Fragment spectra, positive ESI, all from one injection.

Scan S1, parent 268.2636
strong (>30%): 268.2638 [C17H34NO+ (precursor)]
medium (5-30%): 156.1749 [C10H22N+]
weak (<5%): 81.0700 [C6H9+] 83.0857 [C6H11+] 84.0810 [C5H10N+] 85.1012 [C6H13+] 93.0699 [C7H9+] 95.0856 [C7H11+] 97.1014 [C7H13+] 99.0440 107.0855 [C8H11+] 109.1013 [C8H13+] 111.1169 [C8H15+] 121.1015 [C9H13+] 123.1169 [C9H15+] 135.1168 [C10H15+] 154.1591 [C10H20N+] 211.2054 [C14H27O+ (C3H7N lost)] 233.1536 250.1847 251.1653 251.2018
Interpretation: Ion formula C17H34NO+; adduct and structure open. Estimated probability 1.00. Retention 9.7 min.

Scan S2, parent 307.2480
strong (>30%): 89.0598 [C4H9O2+] 133.0860 [C6H13O3+] 195.1229 [C8H19O5+]
medium (5-30%): 105.0336 105.0699 [C8H9+] 107.0704 [C4H11O3+] 147.0441 151.0967 [C6H15O4+] 177.1124 [C8H17O4+] 215.1070 243.1015 289.2168
weak (<5%): 81.0700 [C6H9+] 95.0856 [C7H11+] 107.0855 109.1013 119.0492 119.0857 [C9H11+] 121.1013 [C9H13+] 133.0653 171.1170 289.1808
Interpretation: Likely formula C16H34O5 ([M+H]+, ion C16H35O5+). Likely class: Organooxygen compounds. Estimated probability 0.99. Retention 9.7 min.
Structure candidates for C16H34O5 [M+H]+, most likely first: CCCCCCCCOCCOCCOCCOCCO: 0.28 | none of these: 0.72

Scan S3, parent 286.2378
strong (>30%): 95.0856 [C7H11+] 125.0963 [C8H13O+] 127.1119 [C8H15O+] 141.0911 [C8H13O2+] 142.1229 158.1178 [C8H16NO2+] 159.1019 [C8H15O3+]
medium (5-30%): 76.0760 81.0701 [C6H9+] 83.0858 [C6H11+] 85.0650 [C5H9O+] 97.1013 [C7H13+] 107.0856 [C8H11+] 109.1013 [C8H13+] 160.1335 [C8H18NO2+] 226.1310 237.1489 251.2003 [C16H27O2+ (H2O + NH3 lost)] 255.2323 268.1777 268.2988 269.2121 [C16H29O3+ (NH3 lost)]
Interpretation: Ion formula C16H32NO3+; adduct and structure open. Estimated probability 0.97. Retention 9.8 min.

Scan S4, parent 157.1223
strong (>30%): 97.1012 [C7H13+ (C2H4O2 lost)]
medium (5-30%): 97.0649 [C6H9O+ (C3H8O lost)] 111.1169 [C8H15+ (CH2O2 lost)] 121.1012 [C9H13+ (2 H2O lost)] 139.1118 [C9H15O+ (H2O lost)] 157.1223 [C9H17O2+ (precursor)]
weak (<5%): 83.0493 [C5H7O+ (C4H10O lost)] 93.0700 95.0856 101.0597
Interpretation: Likely formula C9H16O2 ([M+H]+, ion C9H17O2+). Likely class: Lactones. Estimated probability 0.98. Retention 9.8 min.
Structure candidates for C9H16O2 [M+H]+, most likely first: 3-Methyl-4-octanolide, CCCCC1OC(=O)CC1C: 0.15 | 4,4-dimethyl-5-propan-2-yloxolan-2-one, CC(C)C1OC(=O)CC1(C)C: 0.06 | 4-butyl-4-methyloxolan-2-one, CCCCC1(C)COC(=O)C1: 0.05 | none of these: 0.74

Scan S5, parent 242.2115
strong (>30%): 81.0700 [C6H9+] 83.0856 [C6H11+] 95.0855 [C7H11+] 97.1012 [C7H13+] 109.1012 [C8H13+] 123.1168 [C9H15+] 189.1638 [C14H21+ (2 H2O + NH3 lost)] 207.1744 [C14H23O+ (H2O + NH3 lost)]
medium (5-30%): 93.0699 [C7H9+] 107.0855 [C8H11+] 111.0804 [C7H11O+] 111.1168 [C8H15+] 119.0856 [C9H11+] 121.1012 [C9H13+] 125.0961 [C8H13O+] 133.1012 [C10H13+] 137.0961 147.1168 [C11H15+ (C3H13NO2 lost)] 151.1117 165.1638 [C12H21+ (C2H7NO2 lost)] 225.1851 [C14H25O2+ (NH3 lost)] 242.2117 [C14H28NO2+ (precursor)]
Interpretation: Ion formula C14H28NO2+; adduct and structure open. Estimated probability 1.00. Retention 9.9 min.

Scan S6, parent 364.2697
strong (>30%): 113.0597 [C6H9O2+] 127.0753 [C7H11O2+] 135.1168 [C10H15+] 153.1274 [C10H17O+] 171.1380 [C10H19O2+] 265.1798 [C16H25O3+ (C2H13NO3 lost)] 283.1905 [C16H27O4+ (C2H11NO2 lost)]
medium (5-30%): 81.0701 [C6H9+] 85.0649 [C5H9O+] 93.0699 [C7H9+] 95.0491 [C6H7O+] 95.0855 [C7H11+] 97.0648 [C6H9O+] 107.0855 [C8H11+] 109.1012 [C8H13+] 112.0757 131.0703 [C6H11O3+] 145.0859 [C7H13O3+] 229.1431 237.1850 [C15H25O2+] 297.2063 [C17H29O4+ (CH9NO2 lost)] 300.2169 [C16H30NO4+ (C2H8O2 lost)]
Interpretation: Likely formula C18H34O6 ([M+NH4]+, ion C18H38NO6+). Estimated probability 0.98. Retention 9.9 min.

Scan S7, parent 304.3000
strong (>30%): 91.0543 [C7H7+] 304.3001 [C21H38N+ (precursor)]
medium (5-30%): 212.2373 [C14H30N+ (C7H8 lost)]
Interpretation: Benzododecinium, CCCCCCCCCCCC[N+](C)(C)Cc1ccccc1 or a close isomer (C21H38N, [M]+). Likely class: Benzene and substituted derivatives. Estimated probability 0.97. Retention 9.9 min.
Structure candidates for C21H38N [M]+, most likely first: Benzododecinium, CCCCCCCCCCCC[N+](C)(C)Cc1ccccc1: 0.97 | none of these: 0.03

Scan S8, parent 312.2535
strong (>30%): 81.0701 [C6H9+] 95.0856 [C7H11+] 107.0856 [C8H11+] 109.1013 [C8H13+] 123.1167 [C9H15+] 161.1326 [C12H17+] 168.1384 [C10H18NO+] 186.1490 [C10H20NO2+] 259.2061 [C18H27O+ (2 H2O + NH3 lost)] 277.2163 [C18H29O2+ (H2O + NH3 lost)]
medium (5-30%): 93.0700 [C7H9+] 95.0491 [C6H7O+] 105.0700 [C8H9+] 112.0756 119.0856 [C9H11+] 121.1012 [C9H13+] 123.0804 [C8H11O+] 130.0864 133.1013 [C10H13+] 267.1776 294.2436 [C18H32NO2+ (H2O lost)] 295.2263 [C18H31O3+ (NH3 lost)]
Interpretation: Ion formula C18H34NO3+; adduct and structure open. Estimated probability 0.99. Retention 9.9 min.

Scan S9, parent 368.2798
strong (>30%): 154.1228 [C9H16NO+] 172.1333 [C9H18NO2+]
medium (5-30%): 79.0544 [C6H7+] 81.0701 [C6H9+] 91.0543 [C7H7+] 93.0700 [C7H9+] 95.0856 [C7H11+] 105.0700 [C8H9+] 107.0856 [C8H11+] 109.1013 [C8H13+] 117.0699 [C9H9+] 119.0856 [C9H11+] 129.0699 [C10H9+] 131.0856 [C10H11+] 143.0857 [C11H11+] 163.0756 [C10H11O2+] 186.1491 [C10H20NO2+] 350.2843
weak (<5%): 133.1013 [C10H13+] 141.0699 [C11H9+] 145.1012 [C11H13+] 169.1011 [C13H13+]
Interpretation: Ion formula C21H38NO4+; adduct and structure open. Estimated probability 0.99. Retention 10.1 min.

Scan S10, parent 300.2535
strong (>30%): 109.1012 [C8H13+] 127.1117 [C8H15O+] 139.1118 [C9H15O+] 156.1384 [C9H18NO+] 172.1332 [C9H18NO2+] 173.1173 [C9H17O3+]
medium (5-30%): 81.0700 [C6H9+] 93.0699 [C7H9+] 95.0855 [C7H11+] 97.0648 [C6H9O+] 97.1012 [C7H13+] 111.1168 [C8H15+] 121.1012 [C9H13+] 155.1067 [C9H15O2+] 174.1489 [C9H20NO2+] 283.2269 [C17H31O3+ (NH3 lost)] 300.2522 [C17H34NO3+ (precursor)]
weak (<5%): 100.0758 119.0856 [C9H11+] 137.0962 [C9H13O+] 145.1223 183.1742
Interpretation: Ion formula C17H34NO3+; adduct and structure open. Estimated probability 0.99. Retention 10.1 min.

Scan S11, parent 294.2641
strong (>30%): 89.0598 133.0860 151.0966 [C6H15O4+]
medium (5-30%): 85.1013 [C6H13+] 107.0703 [C4H11O3+] 107.0855 [C8H11+] 170.1176 277.2152 277.2381 [C15H33O4+ (NH3 lost)]
weak (<5%): 79.0544 81.0700 [C6H9+] 93.0699 [C7H9+] 95.0492 95.0856 125.0961
Interpretation: Likely formula C15H32O4 ([M+NH4]+, ion C15H36NO4+). Likely class: Organooxygen compounds. Estimated probability 0.97. Retention 10.1 min.
Structure candidates for C15H32O4 [M+NH4]+, most likely first: 2-[2-(2-nonoxyethoxy)ethoxy]ethanol, CCCCCCCCCOCCOCCOCCO: 0.45 | 2-[2-[2-(7-methyloctoxy)ethoxy]ethoxy]ethanol, CC(C)CCCCCCOCCOCCOCCO: 0.04 | none of these: 0.51

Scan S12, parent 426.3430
strong (>30%): 81.0701 [C6H9+] 85.0650 [C5H9O+] 89.0598 [C4H9O2+] 95.0856 [C7H11+] 105.0701 [C8H9+] 107.0856 [C8H11+] 109.0649 [C7H9O+] 109.1013 [C8H13+] 121.1013 [C9H13+] 131.0857 [C10H11+] 133.0861 [C6H13O3+] 139.0755 [C8H11O2+] 149.0599 [C9H9O2+] 149.0963 [C10H13O+] 163.0755 [C10H11O2+] 167.1069 [C10H15O2+] 408.3698
medium (5-30%): 93.0701 [C7H9+] 95.0494 [C6H7O+] 105.0337 [C7H5O+] 123.0805 [C8H11O+] 203.0836
Interpretation: Ion formula C21H48NO7+; adduct and structure open. Likely class: Organooxygen compounds. Estimated probability 0.99. Retention 10.1 min.

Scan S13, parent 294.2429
strong (>30%): 93.0699 [C7H9+] 107.0856 [C8H11+] 151.1118 [C10H15O+] 170.1176 [C9H16NO2+] 277.2163 [C18H29O2+ (NH3 lost)]
medium (5-30%): 79.0544 [C6H7+] 81.0337 [C5H5O+] 81.0700 [C6H9+] 95.0492 [C6H7O+] 95.0856 [C7H11+] 97.1012 [C7H13+] 105.0700 [C8H9+] 109.1012 [C8H13+] 121.1012 [C9H13+] 125.0962 [C8H13O+] 133.1012 [C10H13+] 135.0805 [C9H11O+] 135.1168 [C10H15+] 147.1169 [C11H15+] 149.1326 [C11H17+] 153.0911 [C9H13O2+] 161.1326 [C12H17+]
Interpretation: Ion formula C18H32NO2+; adduct and structure open. Estimated probability 0.98. Retention 10.2 min.

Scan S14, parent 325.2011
strong (>30%): 209.1173 [C12H17O3+] 237.1123 [C13H17O4+ (C5H12O lost)]
medium (5-30%): 111.0441 [C6H7O2+] 131.1068 [C7H15O2+] 153.0547 [C8H9O3+] 191.1068 [C12H15O2+] 213.0889 269.1385 [C14H21O5+ (C4H8 lost)] 293.1754 [C17H25O4+ (CH4O lost)]
weak (<5%): 82.9895 181.0496 [C9H9O4+] 219.1017 325.2022 [C18H29O5+ (precursor)]
Interpretation: Likely formula C18H28O5 ([M+H]+, ion C18H29O5+). Estimated probability 0.90. Retention 10.2 min.

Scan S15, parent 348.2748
strong (>30%): 85.0649 [C5H9O+] 95.0855 [C7H11+] 103.0754 [C5H11O2+] 109.1012 [C8H13+] 154.1227 [C9H16NO+] 155.1067 [C9H15O2+] 158.1176 [C8H16NO2+] 159.1017 [C8H15O3+] 173.1173 [C9H17O3+] 186.1489 [C10H20NO2+]
medium (5-30%): 81.0701 [C6H9+] 83.0856 [C6H11+] 107.0855 [C8H11+] 119.0855 [C9H11+] 123.1168 [C9H15+] 137.0961 [C9H13O+] 141.0910 [C8H13O2+] 207.0784 239.1642 271.2461 277.2163 [C18H29O2+ (H9NO3 lost)] 331.2300
Interpretation: Ion formula C18H38NO5+; adduct and structure open. Estimated probability 0.99. Retention 10.2 min.

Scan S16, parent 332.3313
strong (>30%): 91.0543 [C7H7+] 332.3315 [C23H42N+ (precursor)]
medium (5-30%): 240.2688 [C16H34N+ (C7H8 lost)]
weak (<5%): 95.0857 315.1984
Interpretation: Benzyl-dimethyl-tetradecylammonium, CCCCCCCCCCCCCC[N+](C)(C)Cc1ccccc1 or a close isomer (C23H42N, [M]+). Likely class: Benzene and substituted derivatives. Estimated probability 0.93. Retention 10.2 min.
Structure candidates for C23H42N [M]+, most likely first: Benzyl-dimethyl-tetradecylammonium, CCCCCCCCCCCCCC[N+](C)(C)Cc1ccccc1: 0.93 | none of these: 0.07

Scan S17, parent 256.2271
strong (>30%): 81.0701 [C6H9+] 83.0857 [C6H11+] 95.0856 [C7H11+] 97.1012 [C7H13+] 109.1012 [C8H13+] 121.1012 [C9H13+] 203.1795 [C15H23+ (2 H2O + NH3 lost)] 221.1902 [C15H25O+ (H2O + NH3 lost)]
medium (5-30%): 93.0700 [C7H9+] 107.0855 [C8H11+] 111.1169 [C8H15+] 119.0855 [C9H11+] 123.1168 [C9H15+] 133.1012 [C10H13+] 135.1168 [C10H15+] 137.1325 [C10H17+] 139.1118 [C9H15O+] 147.1169 151.1118 161.1326 [C12H17+ (C3H13NO2 lost)] 165.1275 256.2278 [C15H30NO2+ (precursor)]
Interpretation: Ion formula C15H30NO2+; adduct and structure open. Estimated probability 0.99. Retention 10.2 min.

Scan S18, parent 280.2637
strong (>30%): 81.0701 [C6H9+] 83.0857 [C6H11+] 95.0856 [C7H11+] 97.1012 [C7H13+] 109.1012 [C8H13+] 121.1012 [C9H13+] 123.1169 [C9H15+] 133.1013 [C10H13+] 147.1169 [C11H15+] 245.2266 [C18H29+ (H2O + NH3 lost)] 263.2372 [C18H31O+ (NH3 lost)] 280.2638 [C18H34NO+ (precursor)]
medium (5-30%): 93.0699 [C7H9+] 107.0856 [C8H11+] 114.0913 [C6H12NO+] 119.0856 [C9H11+] 135.1169 [C10H15+] 149.0236 149.1326 [C11H17+] 150.0268 161.1325 163.1482 [C12H19+]
Interpretation: Ion formula C18H34NO+; adduct and structure open. Estimated probability 0.99. Retention 10.2 min.

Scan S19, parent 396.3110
strong (>30%): 154.1227 [C9H16NO+] 172.1333 [C9H18NO2+] 346.2744 [C22H36NO2+ (CH6O2 lost)] 364.2849 [C22H38NO3+ (CH4O lost)]
medium (5-30%): 81.0701 [C6H9+] 89.0598 93.0700 [C7H9+] 95.0856 [C7H11+] 107.0856 [C8H11+] 109.1013 [C8H13+] 119.0857 [C9H11+] 121.1012 [C9H13+] 133.0861 311.2369 [C22H31O+ (CH11NO3 lost)] 328.2636 [C22H34NO+ (CH8O3 lost)] 329.2479 [C22H33O2+ (CH9NO2 lost)] 378.3173 396.3163
weak (<5%): 133.1012 [C10H13+] 135.1167 [C10H15+] 186.1490 [C10H20NO2+] 379.3054
Interpretation: Ion formula C23H42NO4+; adduct and structure open. Estimated probability 0.99. Retention 10.3 min.

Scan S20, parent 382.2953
strong (>30%): 154.1227 [C9H16NO+] 172.1332 [C9H18NO2+]
medium (5-30%): 95.0856 [C7H11+] 107.0855 [C8H11+] 109.1012 [C8H13+] 119.0856 [C9H11+] 186.1490 [C10H20NO2+] 364.2930
weak (<5%): 81.0701 [C6H9+] 85.0649 [C5H9O+] 93.0699 [C7H9+] 105.0336 [C7H5O+] 137.0962 149.0598 [C9H9O2+] 153.0909 155.1065 163.0756 [C10H11O2+] 167.1069 203.0838
Interpretation: Ion formula C22H40NO4+; adduct and structure open. Estimated probability 0.99. Retention 10.3 min.

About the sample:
Source given for the study: environmental samples
Mass spectrometer: Q Exactive
Study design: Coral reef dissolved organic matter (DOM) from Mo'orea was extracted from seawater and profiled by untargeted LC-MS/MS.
Setting: coral reef, Mo'orea
Method: Q Exactive LC-MS/MS, PPL extract
Material: seawater DOM (PPL extract)
Dataset: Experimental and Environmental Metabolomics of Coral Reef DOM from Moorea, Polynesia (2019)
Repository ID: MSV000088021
